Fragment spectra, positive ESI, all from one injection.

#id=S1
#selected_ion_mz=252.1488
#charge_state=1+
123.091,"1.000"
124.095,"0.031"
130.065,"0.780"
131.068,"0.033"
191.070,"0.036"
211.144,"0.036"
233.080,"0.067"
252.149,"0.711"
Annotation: Likely formula C16H17N3 ([M+H]+, ion C16H18N3+). Class: Indoles and derivatives. It comes off at 292 s.
Fragment ions: m/z 123.091 C7H11N2+; m/z 130.065 C9H8N+; m/z 252.149 C16H18N3+ (precursor)

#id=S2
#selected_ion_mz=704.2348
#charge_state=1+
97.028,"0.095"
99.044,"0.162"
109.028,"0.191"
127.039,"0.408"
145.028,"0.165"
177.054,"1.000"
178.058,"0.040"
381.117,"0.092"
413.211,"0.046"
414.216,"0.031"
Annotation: Likely formula C30H38O18 ([M+NH4]+, ion C30H42NO18+). Class: Carboxylic acids and derivatives. It comes off at 265 s.
Structure candidates for C30H38O18 [M+NH4]+, most likely first: COc1cc(C=CC(=O)OCC2OC(COC(C)=O)(OC3OC(COC(C)=O)C(OC(C)=O)C(O)C3OC(C)=O)C(O)C2O)ccc1O (0.08); COc1cc(C=CC(=O)OC2C(O)C(CO)OC2(COC(C)=O)OC2OC(COC(C)=O)C(O)C(OC(C)=O)C2OC(C)=O)ccc1O (0.06); COc1cc(C=CC(=O)OC2C(O)C(CO)OC2(COC(C)=O)OC2OC(COC(C)=O)C(OC(C)=O)C(OC(C)=O)C2O)ccc1O (in silico) (0.04); other (0.82)
Fragment ions: m/z 97.028 C5H5O2+; m/z 99.044 C5H7O2+; m/z 109.028 C6H5O2+; m/z 127.039 C6H7O3+; m/z 145.028 C9H5O2+; m/z 177.054 C10H9O3+; m/z 381.117 C18H21O9+; m/z 413.211 C28H29O3+

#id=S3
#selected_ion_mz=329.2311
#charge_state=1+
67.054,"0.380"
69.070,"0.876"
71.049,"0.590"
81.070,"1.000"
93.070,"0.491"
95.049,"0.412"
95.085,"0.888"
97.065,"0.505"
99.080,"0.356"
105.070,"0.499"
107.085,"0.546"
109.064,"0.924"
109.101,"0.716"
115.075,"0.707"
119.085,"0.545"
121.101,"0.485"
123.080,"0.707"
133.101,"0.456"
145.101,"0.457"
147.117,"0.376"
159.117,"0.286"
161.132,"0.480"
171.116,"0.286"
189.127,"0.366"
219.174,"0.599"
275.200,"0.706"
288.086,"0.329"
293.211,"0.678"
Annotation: Ion formula C18H33O5+; adduct and structure open. It comes off at 300 s.
Fragment ions: m/z 67.054 C5H7+; m/z 69.070 C5H9+; m/z 71.049 C4H7O+; m/z 81.070 C6H9+; m/z 93.070 C7H9+; m/z 95.049 C6H7O+; m/z 95.085 C7H11+; m/z 97.065 C6H9O+; m/z 99.080 C6H11O+; m/z 105.070 C8H9+; m/z 107.085 C8H11+; m/z 109.064 C7H9O+; m/z 109.101 C8H13+; m/z 115.075 C6H11O2+; m/z 119.085 C9H11+; m/z 121.101 C9H13+; m/z 123.080 C8H11O+; m/z 133.101 C10H13+; m/z 145.101 C11H13+; m/z 147.117 C11H15+; m/z 159.117 C12H15+; m/z 161.132 C12H17+; m/z 171.116 C13H15+; m/z 219.174 C15H23O+; m/z 275.200 C18H27O2+ (3 H2O lost); m/z 293.211 C18H29O3+ (2 H2O lost)

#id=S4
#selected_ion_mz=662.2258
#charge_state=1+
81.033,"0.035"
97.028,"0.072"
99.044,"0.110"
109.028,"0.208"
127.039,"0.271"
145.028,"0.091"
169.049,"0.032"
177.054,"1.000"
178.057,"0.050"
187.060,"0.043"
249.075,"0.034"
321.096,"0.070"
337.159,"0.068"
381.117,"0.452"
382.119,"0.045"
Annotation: Likely formula C28H36O17 ([M+NH4]+, ion C28H40NO17+). Class: Carboxylic acids and derivatives. It comes off at 233 s.
Fragment ions: m/z 97.028 C5H5O2+; m/z 99.044 C5H7O2+; m/z 109.028 C6H5O2+; m/z 127.039 C6H7O3+; m/z 145.028 C9H5O2+; m/z 177.054 C10H9O3+; m/z 187.060 C8H11O5+; m/z 321.096 C16H17O7+; m/z 337.159 C25H21O+; m/z 381.117 C18H21O9+

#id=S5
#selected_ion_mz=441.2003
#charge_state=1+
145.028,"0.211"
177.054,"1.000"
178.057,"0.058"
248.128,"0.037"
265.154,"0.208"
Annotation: Putatively Diferuloyl putrescine (C24H28N2O6, [M+H]+): COc1cc(C=CC(=O)NCCCCNC(=O)C=Cc2ccc(O)c(OC)c2)ccc1O. (Phenols). It comes off at 240 s.
Fragment ions: m/z 145.028 C9H5O2+; m/z 177.054 C10H9O3+ feruloyl acylium; m/z 248.128 C14H18NO3+ from *CCCCNC(=O)C=Cc1ccc(O)c(OC)c1; m/z 265.154 C14H21N2O3+ from *NCCCCNC(=O)C=Cc1ccc(O)c(OC)c1

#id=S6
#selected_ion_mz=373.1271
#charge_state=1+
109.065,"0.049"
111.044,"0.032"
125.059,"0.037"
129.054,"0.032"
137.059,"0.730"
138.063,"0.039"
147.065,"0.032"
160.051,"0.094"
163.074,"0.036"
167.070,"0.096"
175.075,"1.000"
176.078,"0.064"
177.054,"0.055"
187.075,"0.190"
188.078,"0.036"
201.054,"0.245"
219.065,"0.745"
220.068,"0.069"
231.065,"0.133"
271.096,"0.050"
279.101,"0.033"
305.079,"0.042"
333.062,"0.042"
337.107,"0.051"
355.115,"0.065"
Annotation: Likely formula C20H20O7 ([M+H]+, ion C20H21O7+). It comes off at 231 s.
Fragment ions: m/z 109.065 C7H9O+; m/z 137.059 C8H9O2+; m/z 167.070 C9H11O3+; m/z 175.075 C11H11O2+; m/z 177.054 C10H9O3+; m/z 187.075 C12H11O2+; m/z 201.054 C12H9O3+; m/z 219.065 C12H11O4+; m/z 231.065 C13H11O4+; m/z 271.096 C16H15O4+; m/z 305.079 C19H13O4+ (CH8O3 lost); m/z 337.107 C20H17O5+ (2 H2O lost)

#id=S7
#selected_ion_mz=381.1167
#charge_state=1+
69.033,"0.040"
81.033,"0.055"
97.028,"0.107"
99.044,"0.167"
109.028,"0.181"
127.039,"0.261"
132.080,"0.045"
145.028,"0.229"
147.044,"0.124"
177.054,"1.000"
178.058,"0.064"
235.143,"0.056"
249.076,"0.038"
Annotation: Ion formula C18H21O9+; adduct and structure open. It comes off at 235 s.
Structure candidates for C18H22O10 [M+H-H2O]+, most likely first: COc1cc(C=CC(=O)OCC2OC(O)C(O)C(OC(C)=O)C2O)ccc1O (in silico) (0.09); COc1cc(C=CC(=O)OC2C(O)OC(CO)C(O)C2OC(C)=O)ccc1O (0.05); COc1cc(C=CC(=O)OCC2OC(O)C(O)C(O)C2OC(C)=O)ccc1O (in silico) (0.03); other (0.83)
Fragment ions: m/z 81.033 C5H5O+; m/z 97.028 C5H5O2+; m/z 99.044 C5H7O2+; m/z 109.028 C6H5O2+; m/z 127.039 C6H7O3+; m/z 145.028 C9H5O2+; m/z 147.044 C9H7O2+; m/z 177.054 C10H9O3+

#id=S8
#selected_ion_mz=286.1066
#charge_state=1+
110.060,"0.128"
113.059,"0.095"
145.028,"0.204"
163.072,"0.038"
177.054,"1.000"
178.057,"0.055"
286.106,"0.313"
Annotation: Likely formula C16H15NO4 ([M+H]+, ion C16H16NO4+). Class: Cinnamic acids and derivatives. It comes off at 239 s.
Fragment ions: m/z 110.060 C6H8NO+; m/z 113.059 C6H9O2+; m/z 145.028 C9H5O2+; m/z 177.054 C10H9O3+; m/z 286.106 C16H16NO4+ (precursor)

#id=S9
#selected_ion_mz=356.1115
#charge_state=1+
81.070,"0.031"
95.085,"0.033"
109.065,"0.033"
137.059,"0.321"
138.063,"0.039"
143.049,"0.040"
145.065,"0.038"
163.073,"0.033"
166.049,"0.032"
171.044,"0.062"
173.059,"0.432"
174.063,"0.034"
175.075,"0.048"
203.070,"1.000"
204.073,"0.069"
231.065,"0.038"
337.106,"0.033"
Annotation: Ion formula C19H18NO6+; adduct and structure open. It comes off at 274 s.
Fragment ions: m/z 137.059 C8H9O2+; m/z 171.044 C11H7O2+; m/z 173.059 C11H9O2+; m/z 175.075 C11H11O2+; m/z 203.070 C12H11O3+

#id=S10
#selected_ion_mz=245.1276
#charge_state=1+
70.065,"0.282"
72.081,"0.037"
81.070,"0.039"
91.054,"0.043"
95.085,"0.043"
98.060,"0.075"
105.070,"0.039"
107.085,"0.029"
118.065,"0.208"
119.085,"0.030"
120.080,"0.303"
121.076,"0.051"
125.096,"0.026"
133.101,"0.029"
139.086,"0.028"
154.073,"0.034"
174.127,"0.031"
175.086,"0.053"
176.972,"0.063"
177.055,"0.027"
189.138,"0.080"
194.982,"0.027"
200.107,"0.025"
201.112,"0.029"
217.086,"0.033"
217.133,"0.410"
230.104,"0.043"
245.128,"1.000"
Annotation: Likely formula C14H16N2O2 ([M+H]+, ion C14H17N2O2+). It comes off at 237 s.
Structure candidates for C14H16N2O2 [M+H]+, most likely first: 3-benzylidene-6-propan-2-ylpiperazine-2,5-dione, CC(C)C1NC(=O)C(=Cc2ccccc2)NC1=O (0.36); cyclo(L-Phe-D-Pro), O=C1NC(Cc2ccccc2)C(=O)N2CCCC12 (0.21); CC(C)C1C(=O)NC(c2ccccc2)=CN1C=O (0.08); other (0.35)
Fragment ions: m/z 70.065 C4H8N+; m/z 72.081 C4H10N+; m/z 81.070 C6H9+; m/z 91.054 C7H7+; m/z 95.085 C7H11+; m/z 98.060 C5H8NO+; m/z 105.070 C8H9+; m/z 107.085 C8H11+; m/z 118.065 C8H8N+; m/z 119.085 C9H11+; m/z 120.080 C8H10N+; m/z 121.076 C7H9N2+; m/z 125.096 C8H13O+; m/z 133.101 C10H13+; m/z 139.086 C7H11N2O+; m/z 174.127 C12H16N+ (C2HNO2 lost); m/z 175.086 C10H11N2O+ (C4H6O lost); m/z 189.138 C12H17N2+ (C2O2 lost); m/z 200.107 C13H14NO+ (CH3NO lost); m/z 217.133 C13H17N2O+ (CO lost); m/z 230.104 C13H14N2O2+•; m/z 245.128 C14H17N2O2+ (precursor)

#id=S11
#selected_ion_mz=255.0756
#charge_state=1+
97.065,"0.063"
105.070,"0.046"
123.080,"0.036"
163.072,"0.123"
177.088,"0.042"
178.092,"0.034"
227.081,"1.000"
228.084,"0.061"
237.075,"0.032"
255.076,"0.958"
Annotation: Likely formula C14H10N2O3 ([M+H]+, ion C14H11N2O3+). It comes off at 273 s.
Structure candidates for C14H10N2O3 [M+H]+, most likely first: 9H-Pyrido(3,4-b)indole-3-carboxylic acid, 1-acetyl-, CC(=O)c1nc(C(=O)O)cc2c1[nH]c1ccccc12 (0.28); 5-methyl-4-oxo-1H-1,10-phenanthroline-2-carboxylic acid, Cc1cc2cccnc2c2[nH]c(C(=O)O)cc(=O)c12 (0.04); other (0.68)
Fragment ions: m/z 227.081 C13H11N2O2+ (CO lost); m/z 255.076 C14H11N2O3+ (precursor)

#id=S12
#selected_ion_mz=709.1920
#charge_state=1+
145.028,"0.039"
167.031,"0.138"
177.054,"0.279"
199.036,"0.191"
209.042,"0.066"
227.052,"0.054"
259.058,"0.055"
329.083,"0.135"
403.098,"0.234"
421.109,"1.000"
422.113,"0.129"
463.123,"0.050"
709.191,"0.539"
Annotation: Likely formula C30H38O18 ([M+Na]+, ion C30H38NaO18+). Class: Carboxylic acids and derivatives. It comes off at 245 s.
Structure candidates for C30H38O18 [M+Na]+, most likely first: COc1cc(C=CC(=O)OCC2OC(COC(C)=O)(OC3OC(COC(C)=O)C(OC(C)=O)C(OC(C)=O)C3O)C(O)C2O)ccc1O (in silico) (0.15); COc1cc(C=CC(=O)OC2C(O)C(CO)OC2(COC(C)=O)OC2OC(COC(C)=O)C(O)C(OC(C)=O)C2OC(C)=O)ccc1O (0.05); COc1cc(C=CC(=O)OCC2OC(COC(C)=O)(OC3OC(COC(C)=O)C(OC(C)=O)C(O)C3OC(C)=O)C(O)C2O)ccc1O (0.05); other (0.75)
Fragment ions: m/z 167.031 C6H8NaO4+; m/z 177.054 C10H9O3+; m/z 199.036 C10H8NaO3+; m/z 209.042 C8H10NaO5+; m/z 227.052 C8H12NaO6+; m/z 259.058 C12H12NaO5+; m/z 329.083 C12H18NaO9+; m/z 403.098 C18H20NaO9+; m/z 421.109 C18H22NaO10+; m/z 463.123 C22H23O11+; m/z 709.191 C30H38NaO18+ (precursor)

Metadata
Instrument: Q Exactive
Extract: ethyl acetate
Material: fungal culture extract
Method: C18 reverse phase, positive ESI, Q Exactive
Time: 3 weeks
Run type: medium control
Project: Chemical and Genetic Fungal Diversity
